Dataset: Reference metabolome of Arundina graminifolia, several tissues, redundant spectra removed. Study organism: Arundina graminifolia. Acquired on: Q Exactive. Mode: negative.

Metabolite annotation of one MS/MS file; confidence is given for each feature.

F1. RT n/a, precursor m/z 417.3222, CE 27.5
59.0138; I=100 C2H3O2-
61.9882; I=8
78.9161; I=3
83.0496; I=4
97.1045; I=3
126.9150; I=4
ID: Composition C23H45O6-; not identified further.

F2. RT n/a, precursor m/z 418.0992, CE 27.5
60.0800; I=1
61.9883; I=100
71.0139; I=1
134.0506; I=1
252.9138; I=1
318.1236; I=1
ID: Precursor ion composition C16H20NO12-; no structure assigned.

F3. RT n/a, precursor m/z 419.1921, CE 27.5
59.0138; I=100 C2H3O2-
60.0172; I=1
61.9883; I=11
70.9400; I=1
71.0138; I=11 C3H3O2-
73.0295; I=2
85.0295; I=4 C4H5O2-
89.0244; I=9 C3H5O3-
99.0091; I=1
101.0244; I=9 C4H5O3-
113.0245; I=5 C5H5O3-
119.0351; I=4 C4H7O4-
143.0350; I=2
161.0457; I=9 C6H9O5-
179.0567; I=2
359.1710; I=16 C17H27O8- (loss of C2H4O2)
360.1758; I=2
419.1909; I=2 precursor
ID: Composition C19H31O10-; not identified further.

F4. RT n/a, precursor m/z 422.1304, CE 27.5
59.0138; I=5 C2H3O2-
61.9883; I=100
71.0138; I=2
72.9931; I=1
89.0243; I=2
96.9603; I=1
101.0243; I=1
135.0454; I=3
163.0404; I=3
181.0508; I=8 C9H9O4-
223.0615; I=2
261.0071; I=1
ID: Level 4: C16H24NO12-.

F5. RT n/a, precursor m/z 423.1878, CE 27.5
55.0188; I=2
57.0344; I=2
58.0061; I=2
59.0138; I=100 C2H3O2-
61.9882; I=2
69.0350; I=1
71.0139; I=32 C3H3O2-
72.9935; I=2
73.0295; I=16 C3H5O2-
83.0139; I=8 C4H3O2-
85.0295; I=19 C4H5O2-
86.0010; I=1
87.0087; I=3
87.0453; I=1
89.0243; I=6 C3H5O3-
95.0139; I=2
97.0295; I=2
99.0088; I=7 C4H3O3-
101.0245; I=33 C4H5O3-
103.0403; I=2
113.0245; I=17 C5H5O3-
119.0346; I=1
125.0244; I=3
143.0348; I=4 C6H7O4-
150.0566; I=1
159.0299; I=4
161.0456; I=13 C6H9O5-
163.0608; I=1
217.1088; I=2
235.1187; I=50 C10H19O6-
236.1228; I=2
277.1291; I=2
285.1243; I=2
381.1765; I=83 C16H29O10- (loss of C2H2O)
382.1802; I=11
423.1881; I=11 precursor
ID: Composition C18H31O11-; not identified further.

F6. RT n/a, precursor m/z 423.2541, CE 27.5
59.0136; I=9 C2H3O2-
108.0216; I=5
109.0293; I=4 C6H5O2-
121.0297; I=6 C7H5O2-
122.0371; I=5
123.0452; I=93 C7H7O2-
123.0814; I=6 C8H11O-
124.0489; I=4
136.0525; I=5
137.0610; I=6 C8H9O2-
149.0240; I=4 C8H5O3-
149.0609; I=5 C9H9O2-
150.0322; I=15 C8H6O3-•
151.0399; I=9 C8H7O3-
157.0656; I=5 C11H9O-
164.0474; I=5
165.0551; I=6
173.0605; I=5 C11H9O2-
175.0767; I=31 C11H11O2-
176.0836; I=8
178.0638; I=6
185.0606; I=4
189.0920; I=9 C12H13O2-
202.1004; I=5
203.0711; I=12 C12H11O3-
217.0868; I=4 C13H13O3-
218.0948; I=54 C13H14O3-•
219.0986; I=7
255.2326; I=15
311.1685; I=11
379.2626; I=5
381.2432; I=16
395.2583; I=10
405.2429; I=18
406.2479; I=4
423.2537; I=100 precursor
ID: Likely formula C27H36O4 ([M-H]-, ion C27H35O4-).

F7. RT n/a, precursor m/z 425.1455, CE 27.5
57.0343; I=3
58.0059; I=1
59.0138; I=100 C2H3O2-
61.9881; I=4
71.0138; I=13 C3H3O2-
72.9929; I=1
73.0295; I=3
78.9592; I=1
83.0138; I=5 C4H3O2-
85.0294; I=3
87.0088; I=30 C3H3O3-
99.0083; I=1
101.0244; I=2
111.0087; I=2
113.0245; I=3
115.0037; I=44 C4H3O4-
125.0083; I=1
127.0041; I=1
131.0358; I=1
139.0033; I=5
157.0142; I=16 C6H5O5-
161.1338; I=3
163.1122; I=1
175.0247; I=80 C6H7O6-
176.0282; I=3
207.1022; I=3
216.9643; I=1
217.0352; I=2
223.1339; I=54 C13H19O3-
224.1365; I=5
267.1237; I=25 C14H19O5-
268.1269; I=2
278.8073; I=1
306.2010; I=1
353.8570; I=1
425.1452; I=26 precursor
ID: Likely formula C20H26O10 ([M-H]-, ion C20H25O10-).

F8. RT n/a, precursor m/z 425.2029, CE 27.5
59.0138; I=100 C2H3O2-
61.9884; I=51
63.0810; I=4
70.0223; I=10
71.0139; I=45 C3H3O2-
73.0295; I=7 C3H5O2-
75.0087; I=3
83.0141; I=4 C4H3O2-
85.0294; I=14 C4H5O2-
87.0088; I=6 C3H3O3-
89.0245; I=43 C3H5O3-
95.0139; I=5 C5H3O2-
99.0085; I=6 C4H3O3-
101.0244; I=31 C4H5O3-
113.0245; I=21 C5H5O3-
119.0350; I=19 C4H7O4-
131.0348; I=7 C5H7O4-
143.0350; I=6 C6H7O4-
161.0455; I=20 C6H9O5-
179.0560; I=11 C6H11O6-
203.1281; I=4
221.0658; I=5
277.1279; I=6
363.8401; I=4
365.1812; I=76
366.1853; I=8
ID: Composition C18H33O11-; not identified further.
